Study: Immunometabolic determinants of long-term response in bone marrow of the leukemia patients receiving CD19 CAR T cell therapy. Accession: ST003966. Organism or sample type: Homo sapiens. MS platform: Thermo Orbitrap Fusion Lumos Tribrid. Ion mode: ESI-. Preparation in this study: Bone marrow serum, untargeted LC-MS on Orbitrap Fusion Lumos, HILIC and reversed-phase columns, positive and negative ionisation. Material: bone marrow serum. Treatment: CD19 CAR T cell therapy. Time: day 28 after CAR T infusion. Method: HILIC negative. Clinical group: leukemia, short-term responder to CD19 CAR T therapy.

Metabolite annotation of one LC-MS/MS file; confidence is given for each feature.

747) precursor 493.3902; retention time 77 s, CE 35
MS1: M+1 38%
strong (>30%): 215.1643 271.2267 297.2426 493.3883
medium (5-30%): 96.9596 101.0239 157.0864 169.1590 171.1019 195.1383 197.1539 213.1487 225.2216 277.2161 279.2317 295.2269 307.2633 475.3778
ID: Fragments: 297.2426 C18H33O3-, 215.1643 C12H23O3-. Ion C30H53O5-, likely [M-H]- of C30H54O5; structure open.

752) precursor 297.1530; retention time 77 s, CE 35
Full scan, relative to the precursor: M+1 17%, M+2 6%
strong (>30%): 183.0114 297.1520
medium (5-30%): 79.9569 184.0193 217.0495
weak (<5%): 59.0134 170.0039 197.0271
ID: Assigned ions: 183.0114 C8H7O3S-, 59.0134 C2H3O2-. Ion C16H25O3S-, likely [M-H]- of C16H26O3S; structure open. Class: Benzene and substituted derivatives.
Structure candidates for C16H26O3S [M-H]-, most likely first: 4-decan-3-ylbenzenesulfonic acid, CCCCCCCC(CC)c1ccc(S(=O)(=O)O)cc1 12% | 4-decan-2-ylbenzenesulfonic acid, CCCCCCCCC(C)c1ccc(S(=O)(=O)O)cc1 7% | 4-decylbenzenesulfonic acid, CCCCCCCCCCc1ccc(S(=O)(=O)O)cc1 5% | 4-decan-5-ylbenzenesulfonic acid, CCCCCC(CCCC)c1ccc(S(=O)(=O)O)cc1 4% | C10-LAS, CCCCCCC(CCC)c1ccc(S(=O)(=O)O)cc1 4% | other 68%

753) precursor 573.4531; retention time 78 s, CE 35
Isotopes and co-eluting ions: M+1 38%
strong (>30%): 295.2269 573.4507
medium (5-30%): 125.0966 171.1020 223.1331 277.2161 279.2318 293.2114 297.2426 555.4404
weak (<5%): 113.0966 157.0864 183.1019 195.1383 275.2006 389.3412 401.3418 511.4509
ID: Fragment formulas: 295.2269 C18H31O3-, 293.2114 C18H29O3-, 279.2318 C18H31O2-, 223.1331 C13H19O3-. Composition C36H61O5-; not identified further.

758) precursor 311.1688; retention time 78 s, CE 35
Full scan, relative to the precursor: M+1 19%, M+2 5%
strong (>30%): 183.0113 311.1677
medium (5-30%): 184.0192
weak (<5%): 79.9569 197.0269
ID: Peaks explained: 197.0269 C9H9O3S-, 183.0113 C8H7O3S-. Ion C17H27O3S-, likely [M-H]- of C17H28O3S; structure open. Class: Benzene and substituted derivatives.
Structure candidates for C17H28O3S [M-H]-, most likely first: 4-undecan-3-ylbenzenesulfonic acid, CCCCCCCCC(CC)c1ccc(S(=O)(=O)O)cc1 13% | 4-undecan-6-ylbenzenesulfonic acid, CCCCCC(CCCCC)c1ccc(S(=O)(=O)O)cc1 11% | C11-LAS, CCCCCCC(CCCC)c1ccc(S(=O)(=O)O)cc1 7% | 4-undecan-2-ylbenzenesulfonic acid, CCCCCCCCCC(C)c1ccc(S(=O)(=O)O)cc1 7% | other 62%

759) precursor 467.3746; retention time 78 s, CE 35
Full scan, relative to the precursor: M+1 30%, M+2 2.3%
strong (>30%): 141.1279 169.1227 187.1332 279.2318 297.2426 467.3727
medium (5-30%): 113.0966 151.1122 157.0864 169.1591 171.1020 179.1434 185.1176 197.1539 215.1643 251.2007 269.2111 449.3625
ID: Fragment formulas: 297.2426 C18H33O3-, 187.1332 C10H19O3-, 141.1279 C9H17O-. Ion C28H51O5-, likely [M-H]- of C28H52O5; structure open. Class: Fatty Acyls.

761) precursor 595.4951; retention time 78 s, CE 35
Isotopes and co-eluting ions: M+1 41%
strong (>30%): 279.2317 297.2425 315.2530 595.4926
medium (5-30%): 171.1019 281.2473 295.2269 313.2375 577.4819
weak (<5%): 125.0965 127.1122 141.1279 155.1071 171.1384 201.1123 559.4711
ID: Fragments: 315.2530 C18H35O4-, 279.2317 C18H31O2-. Composition C36H67O6-; not identified further. Class: Fatty Acyls.

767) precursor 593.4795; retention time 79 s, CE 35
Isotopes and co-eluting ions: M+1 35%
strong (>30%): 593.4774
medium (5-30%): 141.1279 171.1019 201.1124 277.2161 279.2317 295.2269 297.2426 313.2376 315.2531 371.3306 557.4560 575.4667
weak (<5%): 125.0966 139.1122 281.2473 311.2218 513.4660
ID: Peaks explained: 315.2531 C18H35O4-, 297.2426 C18H33O3-. Ion C36H65O6-, likely [M-H]- of C36H66O6; structure open. Class: Fatty Acyls.

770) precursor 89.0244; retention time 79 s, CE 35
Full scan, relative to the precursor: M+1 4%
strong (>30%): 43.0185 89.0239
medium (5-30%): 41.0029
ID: Peaks explained: 43.0185 C2H3O-, 41.0029 C2HO-. Composition C3H5O3-; not identified further.

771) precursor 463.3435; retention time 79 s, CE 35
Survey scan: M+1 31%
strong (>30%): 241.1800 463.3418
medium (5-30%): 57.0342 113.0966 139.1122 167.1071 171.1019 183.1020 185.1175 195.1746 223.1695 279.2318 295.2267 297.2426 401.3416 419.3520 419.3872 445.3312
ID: Fragment formulas: 419.3520 C27H47O3-, 241.1800 C14H25O3-, 195.1746 C13H23O-. Tentative composition C28H47O5-.

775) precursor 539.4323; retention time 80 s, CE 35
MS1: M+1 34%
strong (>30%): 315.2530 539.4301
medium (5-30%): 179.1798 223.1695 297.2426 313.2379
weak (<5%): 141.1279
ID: Assigned ions: 315.2530 C18H35O4-, 297.2426 C18H33O3-. Composition C32H59O6-; not identified further. Class: Fatty Acyls.

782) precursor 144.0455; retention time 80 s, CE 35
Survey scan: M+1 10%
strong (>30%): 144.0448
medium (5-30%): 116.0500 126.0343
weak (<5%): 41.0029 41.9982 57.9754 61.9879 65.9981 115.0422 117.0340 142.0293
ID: Composition C9H6NO-; not identified further.

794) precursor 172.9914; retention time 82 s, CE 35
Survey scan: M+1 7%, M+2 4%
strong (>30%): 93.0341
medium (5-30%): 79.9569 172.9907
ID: Ion C6H5O4S-, likely [M-H]- of C6H6O4S; structure open.
Structure candidates for C6H6O4S [M-H]-, most likely first: O-phenolsulfonic acid, O=S(=O)(O)c1ccccc1O 15% | Phenylsulfate, O=S(=O)(O)Oc1ccccc1 14% | m-Phenolsulfonic acid, O=S(=O)(O)c1cccc(O)c1 9% | Phenolsulfonic acid, O=S(=O)(O)c1ccc(O)cc1 9% | other 53%

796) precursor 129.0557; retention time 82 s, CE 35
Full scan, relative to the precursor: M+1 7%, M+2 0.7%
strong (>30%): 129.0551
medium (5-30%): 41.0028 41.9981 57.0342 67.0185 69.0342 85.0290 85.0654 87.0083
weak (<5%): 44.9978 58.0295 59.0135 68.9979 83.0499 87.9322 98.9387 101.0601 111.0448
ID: Peaks explained: 85.0654 C5H9O-, 85.0290 C4H5O2-, 67.0185 C4H3O-, 57.0342 C3H5O-. Composition C6H9O3-; not identified further.

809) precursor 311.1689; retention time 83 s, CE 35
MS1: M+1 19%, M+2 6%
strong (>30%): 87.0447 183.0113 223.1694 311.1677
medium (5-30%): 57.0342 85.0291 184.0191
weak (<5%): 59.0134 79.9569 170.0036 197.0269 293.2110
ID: Peaks explained: 223.1694 C14H23O2-, 183.0113 C8H7O3S-, 87.0447 C4H7O2-. Ion C17H27O3S-, likely [M-H]- of C17H28O3S; structure open. Class: Benzene and substituted derivatives.
Structure candidates for C17H28O3S [M-H]-, most likely first: 4-undecan-3-ylbenzenesulfonic acid, CCCCCCCCC(CC)c1ccc(S(=O)(=O)O)cc1 13% | 4-undecan-6-ylbenzenesulfonic acid, CCCCCC(CCCCC)c1ccc(S(=O)(=O)O)cc1 11% | C11-LAS, CCCCCCC(CCCC)c1ccc(S(=O)(=O)O)cc1 7% | 4-undecan-2-ylbenzenesulfonic acid, CCCCCCCCCC(C)c1ccc(S(=O)(=O)O)cc1 7% | other 62%

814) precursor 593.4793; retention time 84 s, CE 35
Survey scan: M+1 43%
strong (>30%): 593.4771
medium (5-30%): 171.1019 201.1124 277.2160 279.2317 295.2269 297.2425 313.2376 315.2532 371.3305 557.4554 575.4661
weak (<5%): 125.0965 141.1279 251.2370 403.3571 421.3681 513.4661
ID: Main product ions: 297.2425 C18H33O3-, 171.1019 C9H15O3-. Ion C36H65O6-, likely [M-H]- of C36H66O6; structure open. Class: Fatty Acyls.

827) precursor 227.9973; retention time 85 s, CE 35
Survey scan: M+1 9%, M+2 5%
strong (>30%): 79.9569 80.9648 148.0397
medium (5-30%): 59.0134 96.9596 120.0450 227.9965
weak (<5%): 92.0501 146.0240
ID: Main product ions: 148.0397 C8H6NO2-, 120.0450 C7H6NO-, 96.9596 HO4S-, 80.9648 HO3S-. Ion C8H6NO5S-, likely [M-H]- of C8H7NO5S; structure open.
Structure candidates for C8H7NO5S [M-H]-, most likely first: (2-oxo-1,3-dihydroindol-5-yl) hydrogen sulfate, O=C1Cc2cc(OS(=O)(=O)O)ccc2N1 24% | (5-hydroxy-1H-indol-6-yl) hydrogen sulfate, O=S(=O)(O)Oc1cc2[nH]ccc2cc1O 6% | 5,6-dihydroxyindole-1-sulfonic acid, O=S(=O)(O)n1ccc2cc(O)c(O)cc21 5% | other 65%

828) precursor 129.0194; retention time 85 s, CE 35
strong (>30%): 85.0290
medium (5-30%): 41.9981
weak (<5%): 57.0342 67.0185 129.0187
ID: Main product ions: 85.0290 C4H5O2-, 67.0185 C4H3O-. Ion C5H5O4-, likely [M-H]- of C5H6O4; structure open.
Structure candidates for C5H6O4 [M-H]-, most likely first: Itaconic acid, C=C(CC(=O)O)C(=O)O 20% | 3-hydroxy-4-oxopent-2-enoic acid, CC(=O)C(O)=CC(=O)O 4% | other 76%

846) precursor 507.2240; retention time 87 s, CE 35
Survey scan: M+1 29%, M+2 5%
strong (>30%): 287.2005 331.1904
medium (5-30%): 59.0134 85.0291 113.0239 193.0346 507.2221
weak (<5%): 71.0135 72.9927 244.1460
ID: Assigned ions: 331.1904 C20H27O4-, 287.2005 C19H27O2-. Ion C26H35O10-, likely [M-H]- of C26H36O10; structure open.

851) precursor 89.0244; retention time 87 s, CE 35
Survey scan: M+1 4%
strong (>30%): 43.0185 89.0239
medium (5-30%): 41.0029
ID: Peaks explained: 43.0185 C2H3O-, 41.0029 C2HO-. Composition C3H5O3-; not identified further.

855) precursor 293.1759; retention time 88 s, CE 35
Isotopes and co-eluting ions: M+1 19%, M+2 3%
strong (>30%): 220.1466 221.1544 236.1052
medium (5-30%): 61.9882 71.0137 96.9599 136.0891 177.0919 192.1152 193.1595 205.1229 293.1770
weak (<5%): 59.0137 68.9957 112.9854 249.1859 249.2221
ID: Peaks explained: 221.1544 C14H21O2-, 193.1595 C13H21O-, 177.0919 C11H13O2-, 71.0137 C3H3O2-. Composition C17H25O4-; not identified further. Class: Prenol lipids.

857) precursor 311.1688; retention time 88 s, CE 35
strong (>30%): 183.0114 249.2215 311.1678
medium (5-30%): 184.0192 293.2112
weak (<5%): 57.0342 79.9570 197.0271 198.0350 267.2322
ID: Ion C17H27O3S-, likely [M-H]- of C17H28O3S; structure open. Class: Benzene and substituted derivatives.
Structure candidates for C17H28O3S [M-H]-, most likely first: 4-undecan-3-ylbenzenesulfonic acid, CCCCCCCCC(CC)c1ccc(S(=O)(=O)O)cc1 7% | 4-undecan-6-ylbenzenesulfonic acid, CCCCCC(CCCCC)c1ccc(S(=O)(=O)O)cc1 4% | C11-LAS, CCCCCCC(CCCC)c1ccc(S(=O)(=O)O)cc1 3% | 4-undecan-4-ylbenzenesulfonic acid, CCCCCCCC(CCC)c1ccc(S(=O)(=O)O)cc1 (in silico) 3% | other 83%

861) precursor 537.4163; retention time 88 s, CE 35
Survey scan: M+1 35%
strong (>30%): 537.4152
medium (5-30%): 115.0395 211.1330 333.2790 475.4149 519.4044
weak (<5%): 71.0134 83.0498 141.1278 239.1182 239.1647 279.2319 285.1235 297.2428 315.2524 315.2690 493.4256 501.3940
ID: Fragments: 519.4044 C32H55O5-, 333.2790 C22H37O2-, 297.2428 C18H33O3-, 279.2319 C18H31O2-, 211.1330 C12H19O3-, 115.0395 C5H7O3-. Composition C32H57O6-; not identified further. Class: Fatty Acyls.

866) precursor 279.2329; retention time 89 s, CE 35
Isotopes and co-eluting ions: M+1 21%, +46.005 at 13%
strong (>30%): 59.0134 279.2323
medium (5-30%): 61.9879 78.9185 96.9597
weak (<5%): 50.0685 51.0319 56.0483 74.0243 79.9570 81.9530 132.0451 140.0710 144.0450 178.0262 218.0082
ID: Composition C18H31O2-; not identified further.

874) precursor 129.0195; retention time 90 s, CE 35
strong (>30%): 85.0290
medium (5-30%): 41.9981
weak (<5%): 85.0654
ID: Ion C5H5O4-, likely [M-H]- of C5H6O4; structure open.
Structure candidates for C5H6O4 [M-H]-, most likely first: Itaconic acid, C=C(CC(=O)O)C(=O)O 37% | O=C1CCC(C(=O)O)O1 7% | 3-hydroxy-4-oxopent-2-enoic acid, CC(=O)C(O)=CC(=O)O 7% | other 49%

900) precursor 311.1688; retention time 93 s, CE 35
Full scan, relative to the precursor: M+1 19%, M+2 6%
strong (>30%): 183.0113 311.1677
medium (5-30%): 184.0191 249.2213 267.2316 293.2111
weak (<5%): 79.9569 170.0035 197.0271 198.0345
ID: Fragment formulas: 197.0271 C9H9O3S-, 183.0113 C8H7O3S-. Ion C17H27O3S-, likely [M-H]- of C17H28O3S; structure open. Class: Benzene and substituted derivatives.
Structure candidates for C17H28O3S [M-H]-, most likely first: 4-undecan-3-ylbenzenesulfonic acid, CCCCCCCCC(CC)c1ccc(S(=O)(=O)O)cc1 13% | 4-undecan-6-ylbenzenesulfonic acid, CCCCCC(CCCCC)c1ccc(S(=O)(=O)O)cc1 11% | C11-LAS, CCCCCCC(CCCC)c1ccc(S(=O)(=O)O)cc1 7% | 4-undecan-2-ylbenzenesulfonic acid, CCCCCCCCCC(C)c1ccc(S(=O)(=O)O)cc1 7% | other 62%

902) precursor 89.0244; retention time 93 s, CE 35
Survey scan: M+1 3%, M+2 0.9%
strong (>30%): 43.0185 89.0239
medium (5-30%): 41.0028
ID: Composition C3H5O3-; not identified further.

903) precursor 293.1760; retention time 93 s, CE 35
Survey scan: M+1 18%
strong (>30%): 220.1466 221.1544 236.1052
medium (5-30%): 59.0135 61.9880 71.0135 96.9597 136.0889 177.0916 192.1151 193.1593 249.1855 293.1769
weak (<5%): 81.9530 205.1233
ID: Peaks explained: 221.1544 C14H21O2-, 193.1593 C13H21O-, 177.0916 C11H13O2-, 71.0135 C3H3O2-. Composition C17H25O4-; not identified further. Class: Prenol lipids.

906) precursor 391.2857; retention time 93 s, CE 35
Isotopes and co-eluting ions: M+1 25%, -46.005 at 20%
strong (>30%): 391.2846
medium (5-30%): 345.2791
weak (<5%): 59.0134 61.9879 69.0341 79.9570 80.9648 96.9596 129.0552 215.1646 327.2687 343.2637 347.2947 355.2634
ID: Fragments: 355.2634 C24H35O2-, 347.2947 C23H39O2-, 345.2791 C23H37O2-, 327.2687 C23H35O-, 69.0341 C4H5O-, 59.0134 C2H3O2-. Composition C24H39O4-; not identified further. Class: Steroids and steroid derivatives.

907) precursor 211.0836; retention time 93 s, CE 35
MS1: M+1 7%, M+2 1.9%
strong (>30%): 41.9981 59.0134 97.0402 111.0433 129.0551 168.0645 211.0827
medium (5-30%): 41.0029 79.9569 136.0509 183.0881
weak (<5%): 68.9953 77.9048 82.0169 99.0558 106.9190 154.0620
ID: Assigned ions: 183.0881 C7H11N4O2-, 136.0509 C6H6N3O-, 129.0551 C6H9O3-, 97.0402 C4H5N2O-, 59.0134 C2H3O2-, 41.9981 CNO-. Ion C8H11N4O3-, likely [M-H]- of C8H12N4O3; structure open.
Structure candidates for C8H12N4O3 [M-H]-, most likely first: CN(C=O)c1c(N)n(C)c(=O)n(C)c1=O 23% | other 77%
